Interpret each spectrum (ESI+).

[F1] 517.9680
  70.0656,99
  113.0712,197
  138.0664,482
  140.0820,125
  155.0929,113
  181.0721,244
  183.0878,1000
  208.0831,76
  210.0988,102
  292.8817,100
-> C16H18Br2N5O5+; most likely C16H17Br2N5O5 as [M+H]+. No structure assigned. Estimated probability 0.95. RT 5.5 min.
Ranked candidates for C16H17Br2N5O5 [M+H]+: COC1=C(Br)C(=O)C2(C=C1Br)CC(C(=O)NCCCC1NC(N)=NC1=O)=NO2 (in silico) (15%); not listed (85%)
Assigned peaks: 292.8817 C8H7Br2O2+; 210.0988 C8H12N5O2+; 208.0831 C8H10N5O2+; 183.0878 C7H11N4O2+; 181.0721 C7H9N4O2+; 155.0929 C6H11N4O+; 140.0820 C6H10N3O+; 138.0664 C6H8N3O+; 113.0712 C5H9N2O+; 70.0656 C4H8N+

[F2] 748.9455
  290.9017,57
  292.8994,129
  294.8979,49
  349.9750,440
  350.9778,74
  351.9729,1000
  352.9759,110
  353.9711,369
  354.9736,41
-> No annotation. RT 5.6 min.

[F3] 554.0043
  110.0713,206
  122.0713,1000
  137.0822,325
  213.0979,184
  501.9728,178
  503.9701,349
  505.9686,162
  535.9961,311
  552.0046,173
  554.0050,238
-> C19H12BrF3N7O5+ fits the precursor and fragments; [M+H]+ of C19H11BrF3N7O5. Structure not assigned. RT 5.4 min.
Assigned peaks: 554.0050 precursor; 535.9961 C19H10BrF3N7O4+; 505.9686 C17H7BrF2N7O5+; 503.9701 C18H6BrF3N7O3+; 137.0822 C6H9N4+; 122.0713 C6H8N3+; 110.0713 C5H8N3+

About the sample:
Species: Verongula (sponge)
Run details: method: C18 reversed phase, positive ESI, Bruker ImpactII Qq-TOF; extract: dichloromethane-methanol (1:1); material: frozen sponge tissue
Dataset: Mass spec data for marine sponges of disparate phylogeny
